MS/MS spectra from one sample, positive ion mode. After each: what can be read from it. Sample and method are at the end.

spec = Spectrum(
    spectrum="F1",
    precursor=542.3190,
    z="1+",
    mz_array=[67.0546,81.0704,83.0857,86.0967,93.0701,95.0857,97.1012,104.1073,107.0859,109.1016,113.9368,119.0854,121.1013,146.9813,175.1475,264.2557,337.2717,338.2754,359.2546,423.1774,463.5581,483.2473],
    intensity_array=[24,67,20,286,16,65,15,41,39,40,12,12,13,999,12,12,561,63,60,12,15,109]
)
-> Main product ions: 483.2473 C23H41NaO7P+, 337.2717 C19H38NaO3+, 146.9813 C2H5NaO4P+, 86.0967 C5H12N+. C26H50NNaO7P+; most likely C26H50NO7P as [M+Na]+. No structure assigned. Class: Glycerophospholipids. Estimated probability 0.96. Retention time: 9.0 min.

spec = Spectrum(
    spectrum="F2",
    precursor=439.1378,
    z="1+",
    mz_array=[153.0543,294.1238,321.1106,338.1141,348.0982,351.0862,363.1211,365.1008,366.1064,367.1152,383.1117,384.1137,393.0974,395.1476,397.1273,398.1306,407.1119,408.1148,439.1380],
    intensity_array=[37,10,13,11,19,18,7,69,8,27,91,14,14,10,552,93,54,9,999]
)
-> Main product ions: 407.1119 C23H19O7+, 397.1273 C22H21O7+, 383.1117 C21H19O7+, 365.1008 C21H17O6+. Composition C24H23O8+; not identified further. Class: Coumarins and derivatives. Estimated probability 1.00. Retention time: 8.8 min.

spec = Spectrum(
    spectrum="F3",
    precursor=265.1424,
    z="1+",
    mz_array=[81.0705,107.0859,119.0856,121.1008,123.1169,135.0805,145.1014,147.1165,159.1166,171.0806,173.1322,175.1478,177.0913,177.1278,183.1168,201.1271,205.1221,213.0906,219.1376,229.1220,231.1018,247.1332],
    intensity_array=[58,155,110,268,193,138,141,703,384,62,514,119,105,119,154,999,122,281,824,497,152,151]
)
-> Assigned ions: 229.1220 C15H17O2+, 219.1376 C14H19O2+, 201.1271 C14H17O+, 173.1322 C13H17+, 159.1166 C12H15+, 147.1165 C11H15+. Composition C15H21O4+; not identified further. Estimated probability 1.00. Retention time: 8.9 min.

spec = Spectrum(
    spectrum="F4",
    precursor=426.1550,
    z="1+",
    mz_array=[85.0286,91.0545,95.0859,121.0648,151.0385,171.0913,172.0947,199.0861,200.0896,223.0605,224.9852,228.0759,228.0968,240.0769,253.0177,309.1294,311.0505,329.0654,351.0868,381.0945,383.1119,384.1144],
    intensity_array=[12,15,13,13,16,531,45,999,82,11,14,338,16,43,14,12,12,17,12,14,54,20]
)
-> Main product ions: 240.0769 C13H10N3O2+, 228.0759 C12H10N3O2+, 199.0861 C12H11N2O+, 171.0913 C11H11N2+. Composition C24H20N5O3+; not identified further. Class: Diazanaphthalenes. Estimated probability 1.00. Retention time: 8.5 min.

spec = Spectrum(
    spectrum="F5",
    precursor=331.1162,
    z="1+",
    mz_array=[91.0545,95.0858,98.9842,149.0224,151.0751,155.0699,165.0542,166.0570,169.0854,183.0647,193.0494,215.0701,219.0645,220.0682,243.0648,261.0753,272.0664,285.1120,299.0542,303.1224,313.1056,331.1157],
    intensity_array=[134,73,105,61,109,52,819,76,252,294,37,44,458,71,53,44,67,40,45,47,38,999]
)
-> Peaks explained: 219.0645 C12H11O4+, 183.0647 C9H11O4+, 165.0542 C9H9O3+. C18H19O6+; most likely C18H18O6 as [M+H]+. No structure assigned. Estimated probability 0.92. Retention time: 8.7 min.
Chance of each structure for C18H18O6 [M+H]+: 35% Dihydrovermistatin, CCCc1cc(=O)c(C2OC(=O)c3cc(OC)cc(OC)c32)co1; 5% CCCc1cc(=O)c(C2OC(=O)c3c(OC)ccc(OC)c32)co1; 4% CC1(C)C(=O)C(=O)CC(=CC=C2CC(=O)C(=O)C(C)(C)C2=O)C1=O; 56% other

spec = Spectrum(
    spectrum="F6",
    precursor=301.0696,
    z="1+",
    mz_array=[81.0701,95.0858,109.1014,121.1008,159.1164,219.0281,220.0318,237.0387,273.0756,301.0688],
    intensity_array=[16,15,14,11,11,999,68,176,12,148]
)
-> Main product ions: 237.0387 C11H9O6+, 219.0281 C11H7O5+. Composition C16H13O6+; not identified further. Estimated probability 0.98. Retention time: 8.6 min.

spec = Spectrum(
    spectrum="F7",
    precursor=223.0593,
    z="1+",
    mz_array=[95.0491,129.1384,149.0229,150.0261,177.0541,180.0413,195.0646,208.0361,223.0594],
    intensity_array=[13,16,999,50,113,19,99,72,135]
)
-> Fragments: 195.0646 C10H11O4+, 177.0541 C10H9O3+, 149.0229 C8H5O3+. Composition C11H11O5+; not identified further. Estimated probability 1.00. Retention time: 8.5 min.

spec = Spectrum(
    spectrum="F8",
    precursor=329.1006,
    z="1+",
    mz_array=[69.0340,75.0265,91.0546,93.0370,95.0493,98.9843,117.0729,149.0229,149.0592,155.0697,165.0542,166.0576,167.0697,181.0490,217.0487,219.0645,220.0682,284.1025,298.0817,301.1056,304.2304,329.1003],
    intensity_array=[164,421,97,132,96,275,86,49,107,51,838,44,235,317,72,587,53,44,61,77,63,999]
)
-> Fragments: 219.0645 C12H11O4+, 181.0490 C9H9O4+, 165.0542 C9H9O3+. Composition C18H17O6+; not identified further. Estimated probability 1.00. Retention time: 8.7 min.

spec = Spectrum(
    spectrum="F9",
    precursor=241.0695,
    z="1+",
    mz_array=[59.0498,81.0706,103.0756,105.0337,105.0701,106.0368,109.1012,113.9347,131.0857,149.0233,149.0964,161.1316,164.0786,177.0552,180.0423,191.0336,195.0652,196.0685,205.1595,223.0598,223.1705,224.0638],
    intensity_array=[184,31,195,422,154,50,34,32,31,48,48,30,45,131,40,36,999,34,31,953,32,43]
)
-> Fragment formulas: 223.0598 C11H11O5+, 195.0652 C10H11O4+, 177.0552 C10H9O3+, 105.0701 C8H9+, 105.0337 C7H5O+, 59.0498 C3H7O+. C11H13O6+; most likely C11H12O6 as [M+H]+. No structure assigned. Estimated probability 0.98. Retention time: 8.8 min.

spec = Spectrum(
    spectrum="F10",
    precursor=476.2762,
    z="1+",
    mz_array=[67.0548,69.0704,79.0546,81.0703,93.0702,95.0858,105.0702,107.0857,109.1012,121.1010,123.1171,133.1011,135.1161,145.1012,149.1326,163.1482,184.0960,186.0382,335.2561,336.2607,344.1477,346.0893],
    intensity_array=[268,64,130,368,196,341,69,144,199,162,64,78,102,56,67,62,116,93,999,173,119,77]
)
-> Fragment formulas: 95.0858 C7H11+, 81.0703 C6H9+, 67.0548 C5H7+. Level 3: LPE 18:3 | C23H42NO7P | [M+H]+. The chain is known only by its carbons and double bonds. Retention time: 8.8 min.

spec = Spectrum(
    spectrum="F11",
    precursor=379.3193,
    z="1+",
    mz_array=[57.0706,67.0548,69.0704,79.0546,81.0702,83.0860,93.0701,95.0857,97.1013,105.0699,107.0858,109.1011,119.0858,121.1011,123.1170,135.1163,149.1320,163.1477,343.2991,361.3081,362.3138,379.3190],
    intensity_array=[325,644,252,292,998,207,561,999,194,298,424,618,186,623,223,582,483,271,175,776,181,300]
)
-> Peaks explained: 95.0857 C7H11+, 81.0702 C6H9+, 67.0548 C5H7+. Composition C24H43O3+; not identified further. Estimated probability 0.98. Retention time: 8.9 min.

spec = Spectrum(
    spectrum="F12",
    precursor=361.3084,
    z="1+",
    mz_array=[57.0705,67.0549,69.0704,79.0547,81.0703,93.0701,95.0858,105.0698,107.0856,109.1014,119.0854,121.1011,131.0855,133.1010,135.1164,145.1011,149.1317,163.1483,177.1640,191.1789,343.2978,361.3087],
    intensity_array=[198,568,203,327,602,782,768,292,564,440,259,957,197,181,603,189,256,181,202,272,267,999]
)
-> Fragment formulas: 121.1011 C9H13+, 95.0858 C7H11+, 93.0701 C7H9+. Composition C24H41O2+; not identified further. Class: Fatty Acyls. Estimated probability 1.00. Co-elutes with F11, which gives this ion as a fragment: possibly formed in the source. Retention time: 8.9 min.

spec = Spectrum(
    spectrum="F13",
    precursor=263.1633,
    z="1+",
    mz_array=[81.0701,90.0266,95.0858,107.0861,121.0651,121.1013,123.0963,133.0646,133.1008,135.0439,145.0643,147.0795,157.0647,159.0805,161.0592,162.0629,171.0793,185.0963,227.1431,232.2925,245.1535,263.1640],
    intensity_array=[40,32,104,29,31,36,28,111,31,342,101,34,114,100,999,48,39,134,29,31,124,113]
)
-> Main product ions: 245.1535 C16H21O2+, 185.0963 C13H13O+, 161.0592 C10H9O2+, 135.0439 C8H7O2+, 133.0646 C9H9O+, 95.0858 C7H11+. Composition C16H23O3+; not identified further. Estimated probability 1.00. Retention time: 9.1 min.

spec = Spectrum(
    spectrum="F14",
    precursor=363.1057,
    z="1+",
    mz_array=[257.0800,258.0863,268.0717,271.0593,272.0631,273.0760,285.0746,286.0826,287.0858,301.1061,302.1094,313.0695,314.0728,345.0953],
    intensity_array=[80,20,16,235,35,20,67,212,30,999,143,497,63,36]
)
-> Peaks explained: 313.0695 C17H13O6+, 301.1061 C17H17O5+, 285.0746 C16H13O5+, 271.0593 C15H11O5+, 257.0800 C15H13O4+. C18H19O8+; most likely C18H18O8 as [M+H]+. No structure assigned. Class: Benzene and substituted derivatives. Estimated probability 1.00. Retention time: 8.7 min.
Chance of each structure for C18H18O8 [M+H]+: 6% COC(=O)c1cc(OC)cc(OC)c1Oc1cc(C)cc(O)c1C(=O)O (in silico); 5% 8'-O-methylasterric acid, COC(=O)c1cc(O)cc(OC)c1Oc1cc(C)cc(OC)c1C(=O)O; 89% other

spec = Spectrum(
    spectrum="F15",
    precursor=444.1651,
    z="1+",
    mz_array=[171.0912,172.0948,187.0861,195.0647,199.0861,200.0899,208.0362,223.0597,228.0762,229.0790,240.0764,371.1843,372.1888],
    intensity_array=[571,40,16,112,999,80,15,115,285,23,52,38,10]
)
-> Main product ions: 240.0764 C13H10N3O2+, 228.0762 C12H10N3O2+, 199.0861 C12H11N2O+, 187.0861 C11H11N2O+, 171.0912 C11H11N2+. Formula C24H21N5O4, ion [M+H]+. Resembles BRD-K35234321-001-01-9 (CC1C(=O)N2c3ccccc3C3(O)CC4C(=O)NC(C)(c5nc6ccccc6c(=O)n54)N1C23) but not peak for peak; possibly an isomer. Belongs to Diazanaphthalenes. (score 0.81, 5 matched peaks). Retention time: 8.5 min.

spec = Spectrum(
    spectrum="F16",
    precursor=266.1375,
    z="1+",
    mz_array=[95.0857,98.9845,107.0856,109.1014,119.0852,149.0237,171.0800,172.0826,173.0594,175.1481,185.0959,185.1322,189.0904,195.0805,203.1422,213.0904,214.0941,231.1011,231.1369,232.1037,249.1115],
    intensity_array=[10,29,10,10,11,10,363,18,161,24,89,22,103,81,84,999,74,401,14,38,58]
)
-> Peaks explained: 231.1011 C14H15O3+, 213.0904 C14H13O2+, 173.0594 C11H9O2+, 171.0800 C12H11O+. C14H20NO4+; most likely C14H16O4 as [M+NH4]+. No structure assigned. Class: Benzopyrans. Estimated probability 0.99. Retention time: 8.7 min.
Chance of each structure for C14H16O4 [M+NH4]+: 19% 8-hydroxy-3-(4-oxopentyl)-3,4-dihydroisochromen-1-one, CC(=O)CCCC1Cc2cccc(O)c2C(=O)O1; 81% other

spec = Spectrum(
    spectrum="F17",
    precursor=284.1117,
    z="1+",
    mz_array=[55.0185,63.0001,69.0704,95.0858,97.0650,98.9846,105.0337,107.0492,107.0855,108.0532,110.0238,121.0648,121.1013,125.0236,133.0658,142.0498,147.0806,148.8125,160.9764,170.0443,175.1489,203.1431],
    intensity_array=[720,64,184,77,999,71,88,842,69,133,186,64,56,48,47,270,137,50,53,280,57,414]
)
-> Assigned ions: 170.0443 C7H8NO4+, 142.0498 C6H8NO3+, 110.0238 C5H4NO2+, 107.0492 C7H7O+, 97.0650 C6H9O+, 55.0185 C3H3O+. Composition C13H18NO6+; not identified further. Estimated probability 0.97. Retention time: 8.7 min.

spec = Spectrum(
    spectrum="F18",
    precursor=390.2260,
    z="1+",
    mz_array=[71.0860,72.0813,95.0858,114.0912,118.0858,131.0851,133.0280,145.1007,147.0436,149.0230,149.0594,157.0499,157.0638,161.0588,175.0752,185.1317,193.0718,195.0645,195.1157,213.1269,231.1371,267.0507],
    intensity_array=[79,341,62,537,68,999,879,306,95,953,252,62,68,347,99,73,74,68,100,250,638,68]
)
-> Assigned ions: 149.0230 C8H5O3+, 133.0280 C8H5O2+, 131.0851 C10H11+. Composition C22H32NO5+; not identified further. Class: Naphthofurans. Estimated probability 1.00. Retention time: 8.6 min.

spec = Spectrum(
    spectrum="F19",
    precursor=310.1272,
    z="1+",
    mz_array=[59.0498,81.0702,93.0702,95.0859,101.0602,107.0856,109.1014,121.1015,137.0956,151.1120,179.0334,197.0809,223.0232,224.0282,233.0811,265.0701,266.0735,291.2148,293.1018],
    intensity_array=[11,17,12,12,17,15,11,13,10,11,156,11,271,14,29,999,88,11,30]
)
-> Peaks explained: 265.0701 C13H13O6+, 223.0232 C10H7O6+, 179.0334 C9H7O4+. Composition C15H20NO6+; not identified further. Estimated probability 0.99. Retention time: 8.6 min.

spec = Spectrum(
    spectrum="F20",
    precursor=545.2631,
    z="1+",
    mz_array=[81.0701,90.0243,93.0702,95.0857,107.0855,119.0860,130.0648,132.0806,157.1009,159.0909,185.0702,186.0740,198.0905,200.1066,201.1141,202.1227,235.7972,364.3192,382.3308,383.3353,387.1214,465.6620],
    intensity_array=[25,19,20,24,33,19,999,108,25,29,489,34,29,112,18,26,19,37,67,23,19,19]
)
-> Peaks explained: 185.0702 C11H9N2O+, 130.0648 C9H8N+. Composition C32H37N2O6+; not identified further. Estimated probability 0.93. Retention time: 8.8 min.

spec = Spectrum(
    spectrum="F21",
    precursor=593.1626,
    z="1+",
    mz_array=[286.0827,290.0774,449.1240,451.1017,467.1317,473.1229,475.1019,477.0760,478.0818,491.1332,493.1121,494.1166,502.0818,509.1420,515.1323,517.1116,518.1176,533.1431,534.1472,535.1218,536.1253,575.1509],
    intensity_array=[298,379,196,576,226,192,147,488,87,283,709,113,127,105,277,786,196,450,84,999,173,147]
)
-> Fragments: 535.1218 C28H23O11+, 533.1431 C29H25O10+, 517.1116 C28H21O10+, 493.1121 C26H21O10+, 491.1332 C27H23O9+, 451.1017 C24H19O9+. C31H29O12+; most likely C31H28O12 as [M+H]+. No structure assigned. Estimated probability 0.99. Retention time: 8.7 min.
Chance of each structure for C31H28O12 [M+H]+: 43% aurasperone C, COc1cc(OC)c2c(O)c3c(c(-c4c(O)cc5cc6c(c(O)c5c4OC)C(=O)CC(C)(O)O6)c2c1)OC(C)(O)CC3=O; 57% other

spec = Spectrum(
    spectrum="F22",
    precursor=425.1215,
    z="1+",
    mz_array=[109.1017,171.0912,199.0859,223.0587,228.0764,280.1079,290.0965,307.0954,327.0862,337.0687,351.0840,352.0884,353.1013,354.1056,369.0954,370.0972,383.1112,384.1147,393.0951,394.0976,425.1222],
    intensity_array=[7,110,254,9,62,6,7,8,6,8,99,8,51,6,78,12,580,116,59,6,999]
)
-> Fragments: 393.0951 C22H17O7+, 383.1112 C21H19O7+, 369.0954 C20H17O7+, 353.1013 C20H17O6+. C23H21O8+; most likely C23H20O8 as [M+H]+. No structure assigned. Class: Coumarins and derivatives. Estimated probability 0.90. Retention time: 8.5 min.
Chance of each structure for C23H20O8 [M+H]+: 12% demethylkotanin, COc1cc(C)c2c(OC)cc(=O)oc2c1-c1c(O)cc(C)c2c(OC)cc(=O)oc12; 3% Isokotanin B, COc1cc2oc(=O)cc(OC)c2c(C)c1-c1c(O)cc2oc(=O)cc(OC)c2c1C; 85% other

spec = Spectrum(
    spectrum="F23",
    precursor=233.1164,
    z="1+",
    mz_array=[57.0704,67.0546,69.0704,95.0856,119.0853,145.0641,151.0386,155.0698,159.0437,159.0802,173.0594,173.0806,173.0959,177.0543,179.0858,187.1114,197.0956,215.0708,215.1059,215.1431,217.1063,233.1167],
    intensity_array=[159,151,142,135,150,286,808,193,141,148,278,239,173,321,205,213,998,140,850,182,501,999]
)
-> Main product ions: 215.1059 C14H15O2+, 197.0956 C14H13O+, 177.0543 C10H9O3+, 151.0386 C8H7O3+. Composition C14H17O3+; not identified further. Estimated probability 1.00. Retention time: 8.6 min.

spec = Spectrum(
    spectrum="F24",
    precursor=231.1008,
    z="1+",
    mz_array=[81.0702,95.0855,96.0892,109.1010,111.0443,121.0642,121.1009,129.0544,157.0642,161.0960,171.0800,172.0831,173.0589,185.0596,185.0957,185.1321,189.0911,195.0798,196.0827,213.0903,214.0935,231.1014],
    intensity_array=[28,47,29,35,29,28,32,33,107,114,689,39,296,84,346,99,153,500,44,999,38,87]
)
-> Assigned ions: 213.0903 C14H13O2+, 171.0800 C12H11O+. Composition C14H15O3+; not identified further. Estimated probability 0.99. Retention time: 8.7 min.

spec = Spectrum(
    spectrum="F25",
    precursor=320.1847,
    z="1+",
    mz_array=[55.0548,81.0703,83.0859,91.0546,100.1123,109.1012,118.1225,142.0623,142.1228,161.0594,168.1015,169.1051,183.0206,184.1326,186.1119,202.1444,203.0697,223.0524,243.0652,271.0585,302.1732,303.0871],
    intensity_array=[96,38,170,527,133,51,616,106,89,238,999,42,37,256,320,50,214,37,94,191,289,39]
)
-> Assigned ions: 168.1015 C9H14NO2+, 118.1225 C6H16NO+, 91.0546 C7H7+. Composition C18H26NO4+; not identified further. Class: Benzene and substituted derivatives. Estimated probability 1.00. Retention time: 8.5 min.

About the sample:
Organisms in the study include: Bacteria, Fungi
Acquired on: Q Exactive Plus
Material: building material coupon swab
Setting: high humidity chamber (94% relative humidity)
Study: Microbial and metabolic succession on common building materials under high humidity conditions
